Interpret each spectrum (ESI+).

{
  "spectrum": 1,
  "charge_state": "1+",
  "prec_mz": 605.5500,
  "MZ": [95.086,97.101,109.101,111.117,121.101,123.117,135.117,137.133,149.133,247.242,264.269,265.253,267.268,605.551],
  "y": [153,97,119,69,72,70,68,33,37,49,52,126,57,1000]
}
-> Likely formula C39H74O5 ([M+H-H2O]+, ion C39H73O4+). RT = 3303 s.
Peaks: 605.551: precursor | 267.268: C18H35O+ | 265.253: C18H33O+ | 247.242: C18H31+ | 149.133: C11H17+ | 137.133: C10H17+ | 135.117: C10H15+ | 123.117: C9H15+ | 121.101: C9H13+ | 111.117: C8H15+ | 109.101: C8H13+ | 97.101: C7H13+ | 95.086: C7H11+

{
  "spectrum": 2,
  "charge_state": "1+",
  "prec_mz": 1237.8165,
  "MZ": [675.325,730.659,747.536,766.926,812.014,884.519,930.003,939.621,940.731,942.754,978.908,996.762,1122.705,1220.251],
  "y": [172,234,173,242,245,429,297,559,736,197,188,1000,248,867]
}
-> No confident match or formula. RT = 3286 s

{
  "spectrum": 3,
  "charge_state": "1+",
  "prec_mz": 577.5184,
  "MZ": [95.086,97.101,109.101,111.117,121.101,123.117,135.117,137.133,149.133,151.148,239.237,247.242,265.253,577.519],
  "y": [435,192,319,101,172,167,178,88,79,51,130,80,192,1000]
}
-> Composition C37H69O4+; not identified further. RT = 3364 s.
Peaks: 577.519: precursor | 265.253: C18H33O+ | 247.242: C18H31+ | 239.237: C16H31O+ | 151.148: C11H19+ | 149.133: C11H17+ | 137.133: C10H17+ | 135.117: C10H15+ | 123.117: C9H15+ | 121.101: C9H13+ | 111.117: C8H15+ | 109.101: C8H13+ | 97.101: C7H13+ | 95.086: C7H11+

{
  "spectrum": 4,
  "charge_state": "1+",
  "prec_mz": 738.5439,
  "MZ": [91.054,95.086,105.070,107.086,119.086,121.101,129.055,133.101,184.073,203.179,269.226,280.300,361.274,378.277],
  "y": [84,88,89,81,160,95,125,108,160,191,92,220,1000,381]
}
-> Composition C42H77NO7P+; not identified further. RT = 3390 s.
Peaks: 361.274: C23H37O3+ | 280.300: C19H38N+ | 269.226: C20H29+ | 203.179: C15H23+ | 184.073: C5H15NO4P+ | 133.101: C10H13+ | 129.055: C6H9O3+ | 121.101: C9H13+ | 119.086: C9H11+ | 107.086: C8H11+ | 105.070: C8H9+ | 95.086: C7H11+ | 91.054: C7H7+

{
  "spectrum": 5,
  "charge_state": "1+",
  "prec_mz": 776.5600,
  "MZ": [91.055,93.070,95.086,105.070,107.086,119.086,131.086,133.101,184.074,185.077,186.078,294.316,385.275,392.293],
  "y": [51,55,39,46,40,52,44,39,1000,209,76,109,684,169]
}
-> Composition C45H79NO7P+; not identified further. Class: Glycerophospholipids. RT = 3489 s.
Peaks: 294.316: C20H40N+ | 184.074: C5H15NO4P+ | 131.086: C10H11+ | 119.086: C9H11+ | 107.086: C8H11+ | 105.070: C8H9+ | 93.070: C7H9+ | 91.055: C7H7+

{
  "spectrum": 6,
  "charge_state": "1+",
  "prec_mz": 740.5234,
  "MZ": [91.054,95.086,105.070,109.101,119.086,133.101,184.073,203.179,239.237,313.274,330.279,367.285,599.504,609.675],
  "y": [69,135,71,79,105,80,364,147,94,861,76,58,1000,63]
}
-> Composition C41H75NO8P+; not identified further. RT = 3212 s.
Peaks: 599.504: C39H67O4+ | 367.285: C22H39O4+ | 330.279: C22H36NO+ | 313.274: C19H37O3+ | 239.237: C16H31O+ | 203.179: C15H23+ | 184.073: C5H15NO4P+ | 133.101: C10H13+ | 119.086: C9H11+ | 109.101: C8H13+ | 105.070: C8H9+ | 95.086: C7H11+ | 91.054: C7H7+

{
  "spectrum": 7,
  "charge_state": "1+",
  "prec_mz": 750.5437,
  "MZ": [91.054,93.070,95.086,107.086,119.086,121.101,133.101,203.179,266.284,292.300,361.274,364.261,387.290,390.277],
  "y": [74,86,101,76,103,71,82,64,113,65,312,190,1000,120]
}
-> Composition C43H77NO7P+; not identified further. RT = 3345 s.
Peaks: 387.290: C25H39O3+ | 361.274: C23H37O3+ | 292.300: C20H38N+ | 266.284: C18H36N+ | 203.179: C15H23+ | 133.101: C10H13+ | 121.101: C9H13+ | 119.086: C9H11+ | 107.086: C8H11+ | 95.086: C7H11+ | 93.070: C7H9+ | 91.054: C7H7+

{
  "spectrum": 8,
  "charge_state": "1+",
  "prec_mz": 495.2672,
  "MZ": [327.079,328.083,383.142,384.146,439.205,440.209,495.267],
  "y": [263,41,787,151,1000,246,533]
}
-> Composition C30H40O4P+; not identified further. RT = 3501 s.
Peaks: 495.267: precursor | 439.205: C26H32O4P+ | 383.142: C22H24O4P+ | 327.079: C18H16O4P+

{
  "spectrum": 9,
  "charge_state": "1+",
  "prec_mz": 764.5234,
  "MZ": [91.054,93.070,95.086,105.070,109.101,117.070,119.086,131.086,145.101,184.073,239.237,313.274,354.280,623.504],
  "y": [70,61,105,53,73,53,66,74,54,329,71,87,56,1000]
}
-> Composition C43H75NO8P+; not identified further. RT = 3187 s.
Peaks: 623.504: C41H67O4+ | 313.274: C19H37O3+ | 239.237: C16H31O+ | 184.073: C5H15NO4P+ | 145.101: C11H13+ | 131.086: C10H11+ | 119.086: C9H11+ | 117.070: C9H9+ | 109.101: C8H13+ | 105.070: C8H9+ | 95.086: C7H11+ | 93.070: C7H9+ | 91.054: C7H7+

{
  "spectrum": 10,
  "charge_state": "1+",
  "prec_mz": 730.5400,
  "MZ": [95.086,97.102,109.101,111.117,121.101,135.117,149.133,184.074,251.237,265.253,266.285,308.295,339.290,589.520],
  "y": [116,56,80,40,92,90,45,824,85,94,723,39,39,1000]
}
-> Composition C40H77NO8P+; not identified further. RT = 3309 s.
Peaks: 589.520: C38H69O4+ | 266.285: C18H36N+ | 265.253: C18H33O+ | 251.237: C17H31O+ | 184.074: C5H15NO4P+ | 149.133: C11H17+ | 135.117: C10H15+ | 121.101: C9H13+ | 111.117: C8H15+ | 109.101: C8H13+ | 97.102: C7H13+ | 95.086: C7H11+

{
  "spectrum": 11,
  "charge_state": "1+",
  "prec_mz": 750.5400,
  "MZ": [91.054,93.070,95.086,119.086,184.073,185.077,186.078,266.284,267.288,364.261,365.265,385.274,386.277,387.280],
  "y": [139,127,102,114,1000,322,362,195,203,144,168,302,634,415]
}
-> The ion is best explained as C43H77NO7P+. RT = 3286 s.
Peaks: 266.284: C18H36N+ | 186.078: C8H12NO4+ | 184.073: C5H15NO4P+ | 119.086: C9H11+ | 95.086: C7H11+ | 93.070: C7H9+ | 91.054: C7H7+

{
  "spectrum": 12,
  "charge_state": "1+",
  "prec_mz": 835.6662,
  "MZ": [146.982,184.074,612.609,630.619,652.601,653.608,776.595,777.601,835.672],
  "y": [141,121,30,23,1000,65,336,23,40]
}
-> Likely formula C47H93N2O6P ([M+Na]+, ion C47H93N2NaO6P+). Class: Sphingolipids. RT = 3651 s.
Peaks: 835.672: precursor | 776.595: C44H84NNaO6P+ | 146.982: C2H5NaO4P+

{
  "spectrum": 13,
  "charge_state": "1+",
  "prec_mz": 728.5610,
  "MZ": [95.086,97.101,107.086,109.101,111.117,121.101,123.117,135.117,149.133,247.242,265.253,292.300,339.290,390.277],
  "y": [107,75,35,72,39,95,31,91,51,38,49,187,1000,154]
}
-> Likely formula C41H78NO7P ([M+H]+, ion C41H79NO7P+). RT = 3478 s.
Peaks: 339.290: C21H39O3+ | 292.300: C20H38N+ | 265.253: C18H33O+ | 149.133: C11H17+ | 135.117: C10H15+ | 121.101: C9H13+ | 109.101: C8H13+ | 97.101: C7H13+ | 95.086: C7H11+

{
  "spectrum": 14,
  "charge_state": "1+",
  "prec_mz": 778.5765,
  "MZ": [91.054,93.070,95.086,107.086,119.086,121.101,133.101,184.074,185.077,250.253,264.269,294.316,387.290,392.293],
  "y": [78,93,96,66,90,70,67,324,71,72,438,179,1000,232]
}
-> Composition C45H81NO7P+; not identified further. RT = 3587 s.
Peaks: 387.290: C25H39O3+ | 294.316: C20H40N+ | 264.269: C18H34N+ | 250.253: C17H32N+ | 184.074: C5H15NO4P+ | 133.101: C10H13+ | 121.101: C9H13+ | 119.086: C9H11+ | 107.086: C8H11+ | 95.086: C7H11+ | 93.070: C7H9+ | 91.054: C7H7+

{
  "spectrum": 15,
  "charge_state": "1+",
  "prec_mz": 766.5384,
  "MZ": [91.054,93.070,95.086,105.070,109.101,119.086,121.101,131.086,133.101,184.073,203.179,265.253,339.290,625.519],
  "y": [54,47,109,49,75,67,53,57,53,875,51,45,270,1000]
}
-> Composition C43H77NO8P+; not identified further. RT = 3232 s.
Peaks: 625.519: C41H69O4+ | 339.290: C21H39O3+ | 265.253: C18H33O+ | 203.179: C15H23+ | 184.073: C5H15NO4P+ | 133.101: C10H13+ | 131.086: C10H11+ | 121.101: C9H13+ | 119.086: C9H11+ | 109.101: C8H13+ | 105.070: C8H9+ | 95.086: C7H11+ | 93.070: C7H9+ | 91.054: C7H7+

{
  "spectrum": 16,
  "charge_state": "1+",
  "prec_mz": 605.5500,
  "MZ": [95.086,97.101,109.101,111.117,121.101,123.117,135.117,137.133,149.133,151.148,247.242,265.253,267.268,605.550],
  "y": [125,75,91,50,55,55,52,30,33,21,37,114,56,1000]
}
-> Likely formula C39H74O5 ([M+H-H2O]+, ion C39H73O4+). RT = 3236 s.
Peaks: 605.550: precursor | 267.268: C18H35O+ | 265.253: C18H33O+ | 247.242: C18H31+ | 151.148: C11H19+ | 149.133: C11H17+ | 137.133: C10H17+ | 135.117: C10H15+ | 123.117: C9H15+ | 121.101: C9H13+ | 111.117: C8H15+ | 109.101: C8H13+ | 97.101: C7H13+ | 95.086: C7H11+

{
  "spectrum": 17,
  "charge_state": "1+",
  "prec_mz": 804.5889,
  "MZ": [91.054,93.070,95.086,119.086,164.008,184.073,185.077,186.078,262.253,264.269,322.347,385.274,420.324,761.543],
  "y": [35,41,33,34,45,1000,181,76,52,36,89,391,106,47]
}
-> Composition C47H83NO7P+; not identified further. Class: Glycerophospholipids. RT = 3638 s.
Peaks: 761.543: C45H78O7P+ | 322.347: C22H44N+ | 262.253: C18H32N+ | 184.073: C5H15NO4P+ | 93.070: C7H9+

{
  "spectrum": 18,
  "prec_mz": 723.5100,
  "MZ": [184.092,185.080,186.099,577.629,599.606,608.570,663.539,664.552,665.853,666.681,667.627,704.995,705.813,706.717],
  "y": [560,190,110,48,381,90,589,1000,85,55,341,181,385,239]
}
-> No confident match or formula. RT = 3557 s

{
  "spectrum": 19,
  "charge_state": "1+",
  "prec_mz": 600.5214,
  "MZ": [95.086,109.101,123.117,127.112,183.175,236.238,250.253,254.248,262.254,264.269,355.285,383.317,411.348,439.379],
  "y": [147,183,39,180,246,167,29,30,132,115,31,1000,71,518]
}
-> [M+NH4]+ of TG 32:0, C35H66O6 (rule-based lipid annotation). RT = 3577 s.
Peaks: 439.379: C27H51O4+ | 411.348: C25H47O4+ | 383.317: C23H43O4+ | 264.269: C18H34N+ | 262.254: C18H32N+ | 236.238: C16H30N+ | 183.175: C12H23O+ | 127.112: C8H15O+ | 109.101: C8H13+ | 95.086: C7H11+

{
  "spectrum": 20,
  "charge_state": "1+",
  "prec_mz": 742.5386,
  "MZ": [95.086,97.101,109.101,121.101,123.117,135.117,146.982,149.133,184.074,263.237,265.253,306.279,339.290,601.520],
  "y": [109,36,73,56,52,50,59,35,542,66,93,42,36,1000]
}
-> Composition C41H77NO8P+; not identified further. RT = 3255 s.
Peaks: 601.520: C39H69O4+ | 306.279: C20H36NO+ | 265.253: C18H33O+ | 263.237: C18H31O+ | 184.074: C5H15NO4P+ | 135.117: C10H15+ | 123.117: C9H15+ | 121.101: C9H13+ | 109.101: C8H13+ | 95.086: C7H11+

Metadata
Organism: Homo sapiens
Instrument: LTQ Orbitrap Velos
Sample metadata: time: 24 h; material: primary lung fibroblasts; treatment: icMERS-CoV infection; method: lipidomics LC-MS/MS, HSST3 column, positive mode
Dataset: Primary human fibroblasts Lipidome response to an icMERS coronavirus (GNPS)
Accession: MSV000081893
